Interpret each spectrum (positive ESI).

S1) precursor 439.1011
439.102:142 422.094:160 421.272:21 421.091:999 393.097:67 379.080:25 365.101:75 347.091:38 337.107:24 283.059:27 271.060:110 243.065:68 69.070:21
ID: Likely formula C23H18O9 ([M+H]+, ion C23H19O9+). tR 326 s.
Assigned peaks: 243.065: C14H11O4+ loss of C9H8O5; 271.060: C15H11O5+ loss of C8H8O4; 365.101: C21H17O6+ loss of C2H2O3; 393.097: C22H17O7+ loss of CH2O2; 421.091: C23H17O8+ loss of H2O; 439.102: C23H19O9+ (precursor)

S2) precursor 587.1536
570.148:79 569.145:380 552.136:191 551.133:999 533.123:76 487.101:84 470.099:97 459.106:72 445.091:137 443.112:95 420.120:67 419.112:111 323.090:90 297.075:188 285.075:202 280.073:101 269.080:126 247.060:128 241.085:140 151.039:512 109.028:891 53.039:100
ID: The ion is C32H27O11+. tR 303 s.
Assigned peaks: 53.039: C4H5+; 109.028: C6H5O2+; 151.039: C8H7O3+; 241.085: C15H13O3+; 247.060: C13H11O5+; 269.080: C16H13O4+; 280.073: C17H12O4+•; 285.075: C16H13O5+; 297.075: C17H13O5+; 323.090: C19H15O5+; 419.112: C24H19O7+ loss of C8H8O4; 443.112: C26H19O7+ loss of C6H8O4; 445.091: C25H17O8+ loss of C7H10O3; 459.106: C26H19O8+ loss of C6H8O3; 487.101: C27H19O9+ loss of C5H8O2; 533.123: C32H21O8+ loss of 3 H2O; 551.133: C32H23O9+ loss of 2 H2O; 569.145: C32H25O10+ loss of H2O

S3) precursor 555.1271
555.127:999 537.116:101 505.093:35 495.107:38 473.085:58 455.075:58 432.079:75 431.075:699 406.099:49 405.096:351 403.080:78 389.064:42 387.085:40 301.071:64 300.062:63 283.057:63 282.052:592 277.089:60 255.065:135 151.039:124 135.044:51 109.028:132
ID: Likely formula C31H22O10 ([M+H]+, ion C31H23O10+). tR 325 s.
Assigned peaks: 109.028: C6H5O2+; 135.044: C8H7O2+; 151.039: C8H7O3+; 255.065: C15H11O4+; 282.052: C16H10O5+•; 301.071: C16H13O6+; 387.085: C23H15O6+ loss of C8H8O4; 389.064: C22H13O7+ loss of C9H10O3; 403.080: C23H15O7+ loss of C8H8O3; 405.096: C23H17O7+ loss of C8H6O3; 431.075: C24H15O8+ loss of C7H8O2; 455.075: C26H15O8+ loss of C5H8O2; 473.085: C26H17O9+ loss of C5H6O; 495.107: C29H19O8+ loss of C2H4O2; 505.093: C30H17O8+ loss of CH6O2; 537.116: C31H21O9+ loss of H2O; 555.127: C31H23O10+ (precursor)

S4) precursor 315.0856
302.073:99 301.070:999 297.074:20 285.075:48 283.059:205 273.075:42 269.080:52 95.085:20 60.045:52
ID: Likely formula C17H14O6 ([M+H]+, ion C17H15O6+). tR 322 s.
Assigned peaks: 269.080: C16H13O4+ loss of CH2O2; 273.075: C15H13O5+ loss of C2H2O; 283.059: C16H11O5+ loss of CH4O; 285.075: C16H13O5+ loss of CH2O; 301.070: C16H13O6+ loss of CH2
Ranked candidates for C17H14O6 [M+H]+: 0.05 COC(=O)c1c(O)ccc2oc3cc(C)c(C)c(O)c3c(=O)c12; 0.04 COC(=O)c1c(O)cc2cc3c(c(O)c2c1C)C(=O)CC(O)=C3; 0.04 Muroxanthenone B, COC(=O)c1c(O)ccc2oc3cc(C)cc(OC)c3c(=O)c12; 0.87 not listed

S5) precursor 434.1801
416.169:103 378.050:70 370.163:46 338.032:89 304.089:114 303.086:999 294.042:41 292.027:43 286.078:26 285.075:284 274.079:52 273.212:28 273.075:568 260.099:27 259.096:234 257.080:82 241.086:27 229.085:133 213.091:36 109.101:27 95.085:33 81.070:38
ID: The ion is C22H28NO8+. tR 306 s.
Assigned peaks: 229.085: C14H13O3+; 257.080: C15H13O4+ loss of C7H15NO4; 259.096: C15H15O4+ loss of C7H13NO4; 273.075: C15H13O5+ loss of C7H15NO3; 285.075: C16H13O5+ loss of C6H15NO3; 303.086: C16H15O6+ loss of C6H13NO2; 370.163: C21H24NO5+ loss of CH2O2 + H2O; 416.169: C22H26NO7+ loss of H2O

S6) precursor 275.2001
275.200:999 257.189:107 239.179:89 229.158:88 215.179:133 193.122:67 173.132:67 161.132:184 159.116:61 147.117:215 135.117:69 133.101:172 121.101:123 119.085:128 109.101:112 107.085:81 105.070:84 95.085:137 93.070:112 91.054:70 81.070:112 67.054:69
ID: The ion is C18H27O2+. Class: Fatty Acyls. tR 303 s.
Assigned peaks: 67.054: C5H7+; 81.070: C6H9+ loss of C12H18O2; 91.054: C7H7+ loss of C11H20O2; 93.070: C7H9+ loss of C11H18O2; 95.085: C7H11+ loss of C11H16O2; 105.070: C8H9+ loss of C10H18O2; 107.085: C8H11+ loss of C10H16O2; 109.101: C8H13+ loss of C10H14O2; 119.085: C9H11+ loss of C9H16O2; 133.101: C10H13+ loss of C8H14O2; 135.117: C10H15+ loss of C8H12O2; 147.117: C11H15+ loss of C7H12O2; 159.116: C12H15+ loss of C6H12O2; 161.132: C12H17+ loss of C6H10O2; 173.132: C13H17+ loss of C5H10O2; 193.122: C12H17O2+ loss of C6H10; 215.179: C16H23+ loss of C2H4O2; 229.158: C16H21O+ loss of C2H6O; 239.179: C18H23+ loss of 2 H2O; 257.189: C18H25O+ loss of H2O; 275.200: C18H27O2+ (precursor)

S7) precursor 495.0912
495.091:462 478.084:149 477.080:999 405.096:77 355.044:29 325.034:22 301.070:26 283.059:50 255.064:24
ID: Ion formula probably C25H19O11+. tR 326 s.
Assigned peaks: 283.059: C16H11O5+; 405.096: C23H17O7+ loss of C2H2O4; 477.080: C25H17O10+ loss of H2O; 495.091: C25H19O11+ (precursor)

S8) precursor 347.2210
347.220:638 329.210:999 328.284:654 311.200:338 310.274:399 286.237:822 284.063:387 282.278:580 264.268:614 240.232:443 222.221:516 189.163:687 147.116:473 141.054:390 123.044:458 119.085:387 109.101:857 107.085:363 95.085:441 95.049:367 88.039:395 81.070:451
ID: The ion is C21H31O4+. tR 303 s.
Assigned peaks: 81.070: C6H9+; 95.049: C6H7O+; 95.085: C7H11+; 107.085: C8H11+; 109.101: C8H13+; 119.085: C9H11+; 123.044: C7H7O2+; 141.054: C7H9O3+; 147.116: C11H15+; 189.163: C14H21+ loss of C7H10O4; 311.200: C21H27O2+ loss of 2 H2O; 329.210: C21H29O3+ loss of H2O; 347.220: C21H31O4+ (precursor)
Ranked candidates for C21H32O5 [M+H-H2O]+: 0.11 Tetrahydrocortisone, CC12CCC(O)CC1CCC1C2C(=O)CC2(C)C1CCC2(O)C(=O)CO; 0.89 not listed

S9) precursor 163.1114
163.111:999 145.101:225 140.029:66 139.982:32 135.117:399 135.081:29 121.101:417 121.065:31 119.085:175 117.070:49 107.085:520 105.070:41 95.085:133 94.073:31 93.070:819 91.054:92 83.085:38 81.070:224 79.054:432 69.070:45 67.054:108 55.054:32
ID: The ion is C11H15O+. tR 324 s.
Assigned peaks: 67.054: C5H7+ loss of C6H8O; 69.070: C5H9+ loss of C6H6O; 79.054: C6H7+ loss of C5H8O; 81.070: C6H9+ loss of C5H6O; 83.085: C6H11+ loss of C5H4O; 91.054: C7H7+ loss of C4H8O; 93.070: C7H9+ loss of C4H6O; 95.085: C7H11+ loss of C4H4O; 105.070: C8H9+ loss of C3H6O; 107.085: C8H11+ loss of C3H4O; 117.070: C9H9+ loss of C2H6O; 119.085: C9H11+ loss of C2H4O; 135.117: C10H15+ loss of CO; 145.101: C11H13+ loss of H2O; 163.111: C11H15O+ (precursor)

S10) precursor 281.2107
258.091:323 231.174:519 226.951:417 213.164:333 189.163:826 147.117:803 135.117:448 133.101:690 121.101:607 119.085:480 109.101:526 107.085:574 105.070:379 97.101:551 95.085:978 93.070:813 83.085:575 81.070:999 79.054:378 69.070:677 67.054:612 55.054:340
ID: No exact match. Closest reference: FA 18:2;O ([M+H-H2O]+ 279.2319), shifted by +1.9793 (+O -CH2). That gives C17H29O3+. The formula is firmer than the structure. tR 321 s.
Assigned peaks: 55.054: C4H7+; 67.054: C5H7+; 69.070: C5H9+; 79.054: C6H7+; 81.070: C6H9+; 83.085: C6H11+ loss of C11H18O3; 93.070: C7H9+ loss of C10H20O3; 95.085: C7H11+ loss of C10H18O3; 97.101: C7H13+ loss of C10H16O3; 105.070: C8H9+ loss of C9H20O3; 107.085: C8H11+ loss of C9H18O3; 109.101: C8H13+ loss of C9H16O3; 119.085: C9H11+ loss of C8H18O3; 133.101: C10H13+ loss of C7H16O3; 135.117: C10H15+ loss of C7H14O3; 147.117: C11H15+ loss of C6H14O3

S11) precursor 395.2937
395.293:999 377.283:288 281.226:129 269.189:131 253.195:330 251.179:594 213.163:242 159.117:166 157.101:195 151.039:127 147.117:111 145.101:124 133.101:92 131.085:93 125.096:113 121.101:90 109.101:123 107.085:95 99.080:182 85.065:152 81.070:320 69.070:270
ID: The ion is C27H39O2+. tR 320 s.
Assigned peaks: 69.070: C5H9+; 81.070: C6H9+; 85.065: C5H9O+; 99.080: C6H11O+; 107.085: C8H11+; 109.101: C8H13+; 125.096: C8H13O+; 131.085: C10H11+; 133.101: C10H13+; 145.101: C11H13+; 147.117: C11H15+; 157.101: C12H13+; 159.117: C12H15+; 213.163: C16H21+ loss of C11H18O2; 251.179: C19H23+ loss of C8H16O2; 253.195: C19H25+ loss of C8H14O2; 269.189: C19H25O+ loss of C8H14O; 281.226: C21H29+ loss of C6H10O2; 377.283: C27H37O+ loss of H2O; 395.293: C27H39O2+ (precursor)

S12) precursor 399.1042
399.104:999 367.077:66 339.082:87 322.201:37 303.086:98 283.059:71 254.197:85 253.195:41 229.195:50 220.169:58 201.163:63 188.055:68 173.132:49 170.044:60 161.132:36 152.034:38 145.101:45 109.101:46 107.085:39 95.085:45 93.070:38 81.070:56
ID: Likely formula C19H20O8 ([M+Na]+, ion C19H20NaO8+). tR 315 s.
Assigned peaks: 81.070: C6H9+; 93.070: C7H9+; 95.085: C7H11+; 107.085: C8H11+; 109.101: C8H13+; 145.101: C11H13+; 161.132: C12H17+; 173.132: C13H17+; 283.059: C16H11O5+ loss of C3H9NaO3; 303.086: C16H15O6+ loss of C3H5NaO2; 367.077: C18H16NaO7+ loss of CH4O; 399.104: C19H20NaO8+ (precursor)
Ranked candidates for C19H20O8 [M+Na]+: 0.26 Betaethrin A, COC(=O)c1c(O)cc(C)cc1Oc1c(O)cc(OC)cc1COC(C)=O; 0.74 not listed

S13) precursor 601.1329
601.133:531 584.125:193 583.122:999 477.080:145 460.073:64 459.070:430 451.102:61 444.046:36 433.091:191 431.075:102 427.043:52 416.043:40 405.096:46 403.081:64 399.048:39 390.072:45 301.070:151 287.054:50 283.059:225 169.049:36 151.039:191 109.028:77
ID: Likely formula C32H24O12 ([M+H]+, ion C32H25O12+). tR 317 s.
Assigned peaks: 109.028: C6H5O2+; 151.039: C8H7O3+; 283.059: C16H11O5+; 287.054: C15H11O6+; 301.070: C16H13O6+; 403.081: C23H15O7+ loss of C9H10O5; 405.096: C23H17O7+ loss of C9H8O5; 431.075: C24H15O8+ loss of C8H10O4; 433.091: C24H17O8+ loss of C8H8O4; 451.102: C24H19O9+ loss of C8H6O3; 459.070: C25H15O9+ loss of C7H10O3; 477.080: C25H17O10+ loss of C7H8O2; 583.122: C32H23O11+ loss of H2O; 601.133: C32H25O12+ (precursor)

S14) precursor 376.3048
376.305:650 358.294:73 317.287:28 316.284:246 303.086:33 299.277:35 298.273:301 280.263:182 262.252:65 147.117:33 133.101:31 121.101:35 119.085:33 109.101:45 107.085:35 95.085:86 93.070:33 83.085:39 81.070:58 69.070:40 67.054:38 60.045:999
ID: Likely formula C20H41NO5 ([M+H]+, ion C20H42NO5+). tR 315 s.
Assigned peaks: 60.045: C2H6NO+; 69.070: C5H9+; 81.070: C6H9+; 95.085: C7H11+; 109.101: C8H13+; 262.252: C18H32N+ loss of C2H10O5; 280.263: C18H34NO+ loss of C2H8O4; 298.273: C18H36NO2+ loss of C2H6O3; 316.284: C18H38NO3+ loss of C2H4O2; 358.294: C20H40NO4+ loss of H2O; 376.305: C20H42NO5+ (precursor)

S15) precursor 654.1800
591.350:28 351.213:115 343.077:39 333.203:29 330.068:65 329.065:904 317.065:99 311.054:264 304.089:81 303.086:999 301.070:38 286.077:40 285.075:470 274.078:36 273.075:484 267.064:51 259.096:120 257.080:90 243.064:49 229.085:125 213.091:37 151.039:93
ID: Likely formula C32H28O14 ([M+NH4]+, ion C32H32NO14+). tR 327 s.
Assigned peaks: 151.039: C8H7O3+; 229.085: C14H13O3+; 243.064: C14H11O4+; 257.080: C15H13O4+; 259.096: C15H15O4+; 267.064: C16H11O4+; 273.075: C15H13O5+; 285.075: C16H13O5+; 303.086: C16H15O6+; 311.054: C17H11O6+; 317.065: C16H13O7+; 329.065: C17H13O7+

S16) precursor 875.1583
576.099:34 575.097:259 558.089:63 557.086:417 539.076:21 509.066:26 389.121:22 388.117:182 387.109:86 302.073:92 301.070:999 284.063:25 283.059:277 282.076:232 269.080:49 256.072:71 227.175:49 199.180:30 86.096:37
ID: No confident match or formula. tR 309 s.

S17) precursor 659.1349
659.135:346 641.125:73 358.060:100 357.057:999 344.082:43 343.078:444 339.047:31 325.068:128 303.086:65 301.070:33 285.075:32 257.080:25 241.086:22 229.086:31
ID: Likely formula C32H28O14 ([M+Na]+, ion C32H28NaO14+). This ion alone may not settle the call. tR 327 s.
Assigned peaks: 303.086: C16H15O6+; 325.068: C16H14NaO6+; 343.078: C16H16NaO7+; 357.057: C16H14NaO8+; 641.125: C32H26NaO13+ loss of H2O; 659.135: C32H28NaO14+ (precursor)

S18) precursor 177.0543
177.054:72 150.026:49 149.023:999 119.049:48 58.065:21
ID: The ion is C10H9O3+. Possibly formed in the source. tR 313 s.
Assigned peaks: 119.049: C8H7O+ loss of C2H2O2; 149.023: C8H5O3+ loss of C2H4; 177.054: C10H9O3+ (precursor)

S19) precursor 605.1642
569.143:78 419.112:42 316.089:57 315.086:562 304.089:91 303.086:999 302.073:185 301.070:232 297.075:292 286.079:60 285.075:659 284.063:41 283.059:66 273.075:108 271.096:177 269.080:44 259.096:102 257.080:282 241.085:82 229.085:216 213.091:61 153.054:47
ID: The ion is C32H29O12+. tR 330 s.
Assigned peaks: 153.054: C8H9O3+; 213.091: C14H13O2+; 229.085: C14H13O3+; 241.085: C15H13O3+; 257.080: C15H13O4+; 259.096: C15H15O4+; 269.080: C16H13O4+; 271.096: C16H15O4+; 273.075: C15H13O5+; 283.059: C16H11O5+; 285.075: C16H13O5+; 297.075: C17H13O5+; 301.070: C16H13O6+; 303.086: C16H15O6+; 315.086: C17H15O6+; 419.112: C24H19O7+ loss of C8H10O5; 569.143: C32H25O10+ loss of 2 H2O

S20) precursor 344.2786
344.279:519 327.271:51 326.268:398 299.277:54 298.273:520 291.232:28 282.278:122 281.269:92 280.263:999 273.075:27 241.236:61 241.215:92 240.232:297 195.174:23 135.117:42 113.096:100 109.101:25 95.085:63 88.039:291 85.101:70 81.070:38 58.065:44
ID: The ion is C19H38NO4+. tR 307 s.
Assigned peaks: 58.065: C3H8N+; 85.101: C6H13+; 88.039: C3H6NO2+; 95.085: C7H11+; 113.096: C7H13O+; 135.117: C10H15+; 240.232: C15H30NO+ loss of C4H8O3; 241.215: C15H29O2+ loss of C4H9NO2; 280.263: C18H34NO+ loss of CH2O2 + H2O; 282.278: C18H36NO+ loss of CH2O3; 298.273: C18H36NO2+ loss of CH2O2; 326.268: C19H36NO3+ loss of H2O; 344.279: C19H38NO4+ (precursor)

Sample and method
Organism: Alternaria
Acquired on: Q Exactive
Study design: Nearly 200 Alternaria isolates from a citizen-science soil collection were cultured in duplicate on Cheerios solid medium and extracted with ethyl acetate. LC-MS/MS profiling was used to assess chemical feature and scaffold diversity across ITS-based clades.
Material: fungal culture extract
Time: 3 weeks
Extract: ethyl acetate
Method: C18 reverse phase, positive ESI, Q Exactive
Project: Chemical and Genetic Fungal Diversity
Repository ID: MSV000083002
